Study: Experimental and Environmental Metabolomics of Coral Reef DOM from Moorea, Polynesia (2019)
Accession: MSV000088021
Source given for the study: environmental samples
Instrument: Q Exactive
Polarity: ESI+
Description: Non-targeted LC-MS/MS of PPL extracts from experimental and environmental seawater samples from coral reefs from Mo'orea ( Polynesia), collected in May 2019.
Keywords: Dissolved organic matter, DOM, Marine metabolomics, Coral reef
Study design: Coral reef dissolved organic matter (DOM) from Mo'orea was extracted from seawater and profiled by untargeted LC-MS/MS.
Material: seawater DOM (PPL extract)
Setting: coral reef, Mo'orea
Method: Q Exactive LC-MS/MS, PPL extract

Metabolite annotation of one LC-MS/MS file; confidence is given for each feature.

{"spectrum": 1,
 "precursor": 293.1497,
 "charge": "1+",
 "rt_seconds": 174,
 "data": [[124.0759, 4, "C7H10NO+"], [136.0757, 7, "C8H10NO+"], [183.1135, 3, "C9H15N2O2+"], [206.1180, 7, "C12H16NO2+"], [229.1188, 3, "C10H17N2O4+"], [229.1349, 3], [231.1147, 3], [231.1497, 8, "C14H19N2O+"], [247.1459, 8], [249.1610, 4], [275.1033, 9], [275.1390, 29, "C15H19N2O3+"], [276.1242, 3], [293.1503, 100, "precursor"]]}
Interpretation: Composition C15H21N2O4+; not identified further. (p = 0.99).
Possible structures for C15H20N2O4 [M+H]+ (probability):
7% Epiderstatin, CC1CC(C)C(O)=NC1=CC(=O)CC1CC(=O)N=C(O)C1
3% Bripiodionen, CC(C)C1OC(=C2C(=O)C(CC(N)=O)N=C2O)C=CC1C
90% something else

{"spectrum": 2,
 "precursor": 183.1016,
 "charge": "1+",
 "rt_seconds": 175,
 "data": [[93.0699, 17, "C7H9+"], [95.0492, 12, "C6H7O+"], [95.0855, 26, "C7H11+"], [97.0648, 17, "C6H9O+"], [99.0441, 83, "C5H7O2+"], [119.0856, 15, "C9H11+"], [123.0804, 100, "C8H11O+"], [125.0597, 42, "C7H9O2+"], [127.0754, 14, "C7H11O2+"], [137.0961, 30, "C9H13O+"], [147.0805, 18, "C10H11O+"], [155.1067, 21, "C9H15O2+"], [165.0911, 60, "C10H13O2+"], [183.1014, 44, "precursor"]]}
Interpretation: Composition C10H15O3+; not identified further. (p = 1.00)

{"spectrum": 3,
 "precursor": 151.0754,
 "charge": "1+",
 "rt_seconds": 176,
 "data": [[79.0544, 10, "C6H7+"], [81.0701, 11, "C6H9+"], [91.0543, 9, "C7H7+"], [93.0699, 8, "C7H9+"], [95.0856, 26, "C7H11+"], [105.0700, 100, "C8H9+"], [107.0856, 61, "C8H11+"], [109.0649, 17, "C7H9O+"], [109.0759, 3], [109.1012, 7], [123.0805, 17, "C8H11O+"], [128.0193, 3], [133.0648, 47, "C9H9O+"], [151.0753, 48, "precursor"]]}
Interpretation: Composition C9H11O2+; not identified further. (p = 1.00)

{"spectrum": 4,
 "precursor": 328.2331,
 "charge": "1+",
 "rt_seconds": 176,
 "data": [[87.0442, 12, "C4H7O2+"], [89.0598, 92, "C4H9O2+"], [99.0442, 12, "C5H7O2+"], [103.0391, 56, "C4H7O3+"], [103.0754, 8, "C5H11O2+"], [133.0860, 66, "C6H13O3+"], [177.1123, 20, "C8H17O4+"], [247.0969, 8], [265.1307, 10], [283.1754, 100, "C12H27O7+"], [293.1041, 17], [293.1410, 10], [310.1309, 13], [311.1199, 16]]}
Interpretation: Ion C14H34NO7+, likely [M+NH4]+ of C14H30O7; structure open. Class: Organooxygen compounds. (p = 0.92)

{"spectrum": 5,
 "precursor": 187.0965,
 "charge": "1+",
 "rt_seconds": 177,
 "data": [[81.0701, 17, "C6H9+"], [95.0856, 9, "C7H11+"], [101.0598, 7, "C5H9O2+"], [105.0699, 26, "C8H9+"], [107.0856, 7, "C8H11+"], [109.0649, 11, "C7H9O+"], [111.0441, 98, "C6H7O2+"], [123.0805, 36, "C8H11O+"], [125.0961, 13, "C8H13O+"], [133.0648, 19, "C9H9O+"], [141.0911, 4], [151.0755, 100, "C9H11O2+"], [169.0859, 7, "C9H13O3+"], [170.1176, 7]]}
Interpretation: Composition C9H15O4+; not identified further. (p = 1.00)

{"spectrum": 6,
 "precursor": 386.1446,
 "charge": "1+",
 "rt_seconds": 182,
 "data": [[215.1075, 21, "C14H15O2+"], [259.0973, 27, "C15H15O4+"], [287.0918, 32, "C16H15O5+"], [287.1282, 37], [305.1023, 53, "C16H17O6+"], [305.1387, 27], [315.0863, 21, "C17H15O6+"], [315.1231, 23], [323.1136, 38, "C16H19O7+"], [333.0975, 57, "C17H17O7+"], [333.1339, 51], [351.1085, 100, "C17H19O8+"], [351.1452, 48], [369.1178, 58, "C17H21O9+"]]}
Interpretation: Ion C17H24NO9+, likely [M+NH4]+ of C17H20O9; structure open. (p = 0.95)

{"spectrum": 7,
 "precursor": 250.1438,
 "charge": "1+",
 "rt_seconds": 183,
 "data": [[84.0808, 2], [86.0966, 42, "C5H12N+"], [91.0543, 1], [95.0490, 2], [99.0442, 2], [155.0704, 1], [165.0547, 52, "C9H9O3+"], [165.0914, 1], [169.0862, 2], [190.0865, 2], [204.1014, 2, "C12H14NO2+"], [232.0959, 5], [232.1333, 3, "C14H18NO2+"], [250.1441, 100, "precursor"]]}
Interpretation: Composition C14H20NO3+; not identified further. (p = 1.00)

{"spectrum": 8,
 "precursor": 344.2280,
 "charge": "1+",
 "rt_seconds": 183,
 "data": [[87.0442, 4], [89.0598, 100, "C4H9O2+ from *CCOCCO"], [107.0703, 2], [133.0860, 71, "C6H13O3+ from *CCOCCOCCO"], [177.1122, 17, "C8H17O4+ from *CCOCCOCCOCCO"], [221.1383, 2], [239.1490, 3], [281.1021, 1], [283.1754, 4], [291.1227, 2], [309.0972, 2], [309.1337, 2], [327.1137, 2], [327.2015, 36, "C14H31O8+"]]}
Interpretation: C14H30O8, seen as [M+NH4]+; assigned to heptaethylene glycol, OCCOCCOCCOCCOCCOCCOCCO. Class: Organooxygen compounds. (p = 0.96).
Possible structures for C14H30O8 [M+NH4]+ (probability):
96% heptaethylene glycol, OCCOCCOCCOCCOCCOCCOCCO
4% something else

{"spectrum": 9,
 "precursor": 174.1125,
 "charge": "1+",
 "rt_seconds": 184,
 "data": [[83.0857, 12, "C6H11+"], [93.0699, 4], [95.0856, 3], [97.0648, 100, "C6H9O+"], [110.0965, 3], [111.0805, 35, "C7H11O+"], [118.1227, 3], [128.1070, 20], [138.0912, 6], [139.0754, 42, "C8H11O2+"], [146.0602, 3], [156.1015, 26, "C8H14NO2+"], [157.0860, 13, "C8H13O3+"], [174.1125, 18, "precursor"]]}
Interpretation: Composition C8H16NO3+; not identified further. (p = 1.00)

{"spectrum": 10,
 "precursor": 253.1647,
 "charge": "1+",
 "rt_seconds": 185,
 "data": [[87.0441, 6, "C4H7O2+"], [89.0598, 100, "C4H9O2+"], [103.0388, 4, "C4H7O3+"], [103.0753, 6, "C5H11O2+"], [107.0704, 4, "C4H11O3+"], [133.0860, 36, "C6H13O3+"], [151.0966, 7, "C6H15O4+"], [177.1123, 6, "C8H17O4+"], [195.1226, 14, "C8H19O5+"], [208.0966, 4], [235.1082, 6], [235.1439, 4], [236.0918, 4], [236.1242, 5]]}
Interpretation: Ion C11H25O6+, likely [M+H]+ of C11H24O6; structure open. Class: Organooxygen compounds. (p = 0.97)

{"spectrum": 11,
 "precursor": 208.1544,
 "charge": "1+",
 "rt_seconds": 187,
 "data": [[75.0443, 17, "C3H7O2+"], [87.0806, 3], [97.0648, 28, "C6H9O+"], [115.0754, 100, "C6H11O2+"], [117.0911, 17, "C6H13O2+"], [131.0708, 2], [132.0735, 3], [133.0861, 6, "C6H13O3+"], [149.0599, 3], [162.0903, 2], [173.1172, 4, "C9H17O3+"], [190.0853, 5], [190.1223, 4], [191.1278, 14, "C9H19O4+"]]}
Interpretation: Ion C9H22NO4+, likely [M+NH4]+ of C9H18O4; structure open. (p = 0.98)

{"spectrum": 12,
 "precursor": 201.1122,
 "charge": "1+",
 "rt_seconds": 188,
 "data": [[81.0701, 6, "C6H9+"], [93.0699, 6, "C7H9+"], [95.0856, 12, "C7H11+"], [99.0441, 100, "C5H7O2+"], [119.0856, 7, "C9H11+"], [123.0804, 16, "C8H11O+"], [125.0598, 11, "C7H9O2+"], [127.0754, 20, "C7H11O2+"], [137.0961, 20, "C9H13O+"], [141.0910, 14, "C8H13O2+"], [147.0804, 7, "C10H11O+"], [155.1067, 28, "C9H15O2+"], [165.0911, 30, "C10H13O2+"], [183.1016, 60, "C10H15O3+"]]}
Interpretation: Composition C10H17O4+; not identified further. (p = 1.00)
